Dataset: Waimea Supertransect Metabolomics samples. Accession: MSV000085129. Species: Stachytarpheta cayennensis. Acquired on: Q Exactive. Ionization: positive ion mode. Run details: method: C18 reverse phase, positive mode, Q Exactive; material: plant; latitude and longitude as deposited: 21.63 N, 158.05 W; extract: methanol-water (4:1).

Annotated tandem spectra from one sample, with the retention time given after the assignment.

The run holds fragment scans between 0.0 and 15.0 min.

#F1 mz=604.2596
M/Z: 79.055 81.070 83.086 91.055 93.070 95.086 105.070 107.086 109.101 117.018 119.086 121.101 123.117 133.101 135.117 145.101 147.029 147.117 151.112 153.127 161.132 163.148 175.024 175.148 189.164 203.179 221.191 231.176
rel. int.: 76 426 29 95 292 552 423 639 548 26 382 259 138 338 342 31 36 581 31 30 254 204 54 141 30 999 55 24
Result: Likely formula C27H38O14 ([M+NH4]+, ion C27H42NO14+). Confidence 0.78. Elutes at 4.62 min.
Peak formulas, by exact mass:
  79.055 C6H7+
  81.070 C6H9+
  91.055 C7H7+
  93.070 C7H9+
  95.086 C7H11+
  105.070 C8H9+
  107.086 C8H11+
  109.101 C8H13+
  119.086 C9H11+
  121.101 C9H13+
  123.117 C9H15+
  133.101 C10H13+
  135.117 C10H15+
  147.117 C11H15+
  161.132 C12H17+
  163.148 C12H19+
  175.024 C6H7O6+
  175.148 C13H19+
  203.179 C15H23+
  221.191 C15H25O+

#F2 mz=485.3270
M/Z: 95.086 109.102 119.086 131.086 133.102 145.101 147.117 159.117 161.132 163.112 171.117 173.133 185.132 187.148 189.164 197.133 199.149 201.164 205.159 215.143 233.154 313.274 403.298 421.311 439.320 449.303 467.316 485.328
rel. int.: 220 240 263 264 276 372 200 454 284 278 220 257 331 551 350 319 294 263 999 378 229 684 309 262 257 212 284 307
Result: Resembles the [M+H-H2O]+ spectrum of Asiatic Acid (CC1CCC2(C(=O)O)CCC3(C)C(=CCC4C5(C)CC(O)C(O)C(C)(CO)C5CCC43C)C2C1C, m/z 471.3469); the precursor differs by +O -H2. That gives C30H45O5+. The formula is firmer than the structure. Elutes at 6.00 min.
Peak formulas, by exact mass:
  95.086 C7H11+
  109.102 C8H13+
  119.086 C9H11+
  131.086 C10H11+
  133.102 C10H13+
  145.101 C11H13+
  147.117 C11H15+
  159.117 C12H15+
  161.132 C12H17+
  163.112 C11H15O+
  171.117 C13H15+
  173.133 C13H17+
  187.148 C14H19+
  189.164 C14H21+
  199.149 C15H19+
  201.164 C15H21+
  205.159 C14H21O+
  215.143 C15H19O+
  233.154 C15H21O2+
  421.311 C29H41O2+
  439.320 C29H43O3+
  467.316 C30H43O4+
  485.328 precursor

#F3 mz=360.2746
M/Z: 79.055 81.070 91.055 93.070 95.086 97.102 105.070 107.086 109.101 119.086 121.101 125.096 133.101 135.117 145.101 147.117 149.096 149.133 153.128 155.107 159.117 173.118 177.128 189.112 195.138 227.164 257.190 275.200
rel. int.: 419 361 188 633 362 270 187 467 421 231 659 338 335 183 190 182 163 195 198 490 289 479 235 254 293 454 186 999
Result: Likely formula C19H34O5 ([M+NH4]+, ion C19H38NO5+). Confidence 0.94. Elutes at 4.64 min.
Peak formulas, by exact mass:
  79.055 C6H7+
  81.070 C6H9+
  91.055 C7H7+
  93.070 C7H9+
  95.086 C7H11+
  97.102 C7H13+
  105.070 C8H9+
  107.086 C8H11+
  109.101 C8H13+
  119.086 C9H11+
  121.101 C9H13+
  125.096 C8H13O+
  133.101 C10H13+
  135.117 C10H15+
  145.101 C11H13+
  147.117 C11H15+
  149.096 C10H13O+
  149.133 C11H17+
  153.128 C10H17O+
  155.107 C9H15O2+
  159.117 C12H15+
  173.118 C9H17O3+
  177.128 C12H17O+
  189.112 C9H17O4+
  195.138 C12H19O2+
  227.164 C13H23O3+
  257.190 C18H25O+
  275.200 C18H27O2+

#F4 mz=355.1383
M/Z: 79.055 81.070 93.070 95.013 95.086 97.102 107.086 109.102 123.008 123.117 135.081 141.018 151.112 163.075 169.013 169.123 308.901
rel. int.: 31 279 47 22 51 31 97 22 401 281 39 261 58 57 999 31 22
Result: Ion C17H23O8+; neutral C17H22O8, RDBE 7; structure open. Elutes at 4.70 min.
Peak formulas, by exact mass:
  81.070 C6H9+
  93.070 C7H9+
  95.086 C7H11+
  107.086 C8H11+
  123.117 C9H15+
  141.018 C6H5O4+
  151.112 C10H15O+
  163.075 C10H11O2+
  169.013 C7H5O5+

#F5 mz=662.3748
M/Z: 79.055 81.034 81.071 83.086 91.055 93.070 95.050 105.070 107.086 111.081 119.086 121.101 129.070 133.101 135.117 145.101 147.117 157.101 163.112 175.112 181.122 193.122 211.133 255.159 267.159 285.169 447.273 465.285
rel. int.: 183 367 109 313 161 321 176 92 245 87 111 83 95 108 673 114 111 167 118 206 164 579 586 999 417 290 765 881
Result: Likely formula C32H52O13 ([M+NH4]+, ion C32H56NO13+). Confidence 0.92. Elutes at 4.51 min.
Peak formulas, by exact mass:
  79.055 C6H7+
  81.034 C5H5O+
  81.071 C6H9+
  83.086 C6H11+
  91.055 C7H7+
  93.070 C7H9+
  95.050 C6H7O+
  105.070 C8H9+
  107.086 C8H11+
  111.081 C7H11O+
  119.086 C9H11+
  121.101 C9H13+
  129.070 C10H9+
  133.101 C10H13+
  135.117 C10H15+
  145.101 C11H13+
  147.117 C11H15+
  157.101 C12H13+
  163.112 C11H15O+
  175.112 C12H15O+
  181.122 C11H17O2+
  193.122 C12H17O2+
  211.133 C12H19O3+
  255.159 C14H23O4+
  267.159 C15H23O4+
  285.169 C15H25O5+
  465.285 C26H41O7+

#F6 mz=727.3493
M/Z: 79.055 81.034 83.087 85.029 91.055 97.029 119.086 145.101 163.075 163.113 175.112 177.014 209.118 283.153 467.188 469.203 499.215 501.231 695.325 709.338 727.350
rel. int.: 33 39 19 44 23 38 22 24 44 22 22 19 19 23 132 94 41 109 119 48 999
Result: Ion C41H48FN4O7+; neutral C41H47FN4O7, RDBE 20; structure open. Elutes at 4.42 min.
Peak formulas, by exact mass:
  85.029 C4H5O2+
  119.086 C9H11+
  145.101 C11H13+
  163.075 C10H11O2+
  163.113 C8H16FO2+
  175.112 C12H15O+
  283.153 C13H21N3O4+•
  499.215 C29H28FN4O3+
  695.325 C40H44FN4O6+
  709.338 C41H46FN4O6+
  727.350 precursor

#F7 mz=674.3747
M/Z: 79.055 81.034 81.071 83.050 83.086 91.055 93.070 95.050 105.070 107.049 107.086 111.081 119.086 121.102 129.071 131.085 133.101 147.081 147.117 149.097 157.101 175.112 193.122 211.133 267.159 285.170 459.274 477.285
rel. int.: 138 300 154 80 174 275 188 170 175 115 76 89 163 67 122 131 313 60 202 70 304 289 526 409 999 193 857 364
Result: Likely formula C33H52O13 ([M+NH4]+, ion C33H56NO13+). Confidence 0.90. Elutes at 4.57 min.
Peak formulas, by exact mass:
  79.055 C6H7+
  81.034 C5H5O+
  81.071 C6H9+
  83.050 C5H7O+
  83.086 C6H11+
  91.055 C7H7+
  93.070 C7H9+
  95.050 C6H7O+
  105.070 C8H9+
  107.049 C7H7O+
  107.086 C8H11+
  111.081 C7H11O+
  119.086 C9H11+
  121.102 C9H13+
  129.071 C10H9+
  131.085 C10H11+
  133.101 C10H13+
  147.081 C10H11O+
  147.117 C11H15+
  149.097 C10H13O+
  157.101 C12H13+
  175.112 C12H15O+
  193.122 C12H17O2+
  211.133 C12H19O3+
  267.159 C15H23O4+
  285.170 C15H25O5+
  477.285 C27H41O7+

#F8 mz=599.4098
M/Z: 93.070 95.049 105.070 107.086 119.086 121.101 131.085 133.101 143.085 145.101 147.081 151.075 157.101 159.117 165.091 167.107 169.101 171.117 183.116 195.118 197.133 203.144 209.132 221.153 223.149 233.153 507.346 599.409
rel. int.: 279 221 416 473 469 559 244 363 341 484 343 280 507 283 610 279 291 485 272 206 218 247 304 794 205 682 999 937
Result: Composition C40H55O4+; not identified further. Class: Prenol lipids. Confidence 0.99. Elutes at 4.95 min.
Peak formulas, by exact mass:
  93.070 C7H9+
  95.049 C6H7O+
  105.070 C8H9+
  107.086 C8H11+
  119.086 C9H11+
  121.101 C9H13+
  131.085 C10H11+
  133.101 C10H13+
  143.085 C11H11+
  145.101 C11H13+
  147.081 C10H11O+
  151.075 C9H11O2+
  157.101 C12H13+
  159.117 C12H15+
  165.091 C10H13O2+
  167.107 C10H15O2+
  169.101 C13H13+
  171.117 C13H15+
  183.116 C14H15+
  195.118 C15H15+
  197.133 C15H17+
  203.144 C14H19O+
  209.132 C16H17+
  221.153 C14H21O2+
  223.149 C17H19+
  233.153 C15H21O2+
  507.346 C33H47O4+
  599.409 precursor

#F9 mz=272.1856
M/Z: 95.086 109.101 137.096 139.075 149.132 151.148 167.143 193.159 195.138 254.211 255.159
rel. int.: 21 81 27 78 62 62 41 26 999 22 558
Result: Composition C14H26NO4+; not identified further. Confidence 1.00. Elutes at 4.83 min.
Peak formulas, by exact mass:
  109.101 C8H13+
  139.075 C8H11O2+
  149.132 C11H17+
  151.148 C11H19+
  167.143 C11H19O+
  195.138 C12H19O2+
  255.159 C14H23O4+

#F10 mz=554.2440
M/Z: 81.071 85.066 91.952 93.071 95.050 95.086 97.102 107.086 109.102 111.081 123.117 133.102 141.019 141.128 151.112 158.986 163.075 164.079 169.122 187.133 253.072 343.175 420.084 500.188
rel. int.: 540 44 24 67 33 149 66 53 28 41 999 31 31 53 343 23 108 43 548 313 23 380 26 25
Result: Formula only (level 4): C23H36O14, [M+NH4]+. Elutes at 4.45 min.
Peak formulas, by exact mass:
  81.071 C6H9+
  85.066 C5H9O+
  93.071 C7H9+
  95.086 C7H11+
  97.102 C7H13+
  107.086 C8H11+
  111.081 C7H11O+
  123.117 C9H15+
  141.128 C9H17O+
  151.112 C10H15O+
  163.075 C10H11O2+
  169.122 C10H17O2+
  187.133 C10H19O3+
  343.175 C17H27O7+

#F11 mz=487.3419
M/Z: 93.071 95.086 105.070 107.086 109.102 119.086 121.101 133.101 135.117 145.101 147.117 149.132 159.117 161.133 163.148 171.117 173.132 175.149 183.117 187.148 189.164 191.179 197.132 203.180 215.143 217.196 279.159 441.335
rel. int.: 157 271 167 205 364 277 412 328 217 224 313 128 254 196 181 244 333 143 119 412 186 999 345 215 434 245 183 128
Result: Likely formula C30H46O5 ([M+H]+, ion C30H47O5+). Confidence 0.90. Elutes at 4.87 min.
Peak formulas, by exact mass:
  93.071 C7H9+
  95.086 C7H11+
  105.070 C8H9+
  107.086 C8H11+
  109.102 C8H13+
  119.086 C9H11+
  121.101 C9H13+
  133.101 C10H13+
  135.117 C10H15+
  145.101 C11H13+
  147.117 C11H15+
  149.132 C11H17+
  159.117 C12H15+
  161.133 C12H17+
  163.148 C12H19+
  171.117 C13H15+
  173.132 C13H17+
  175.149 C13H19+
  183.117 C14H15+
  187.148 C14H19+
  189.164 C14H21+
  191.179 C14H23+
  197.132 C15H17+
  203.180 C15H23+
  215.143 C15H19O+
  217.196 C16H25+
  279.159 C16H23O4+
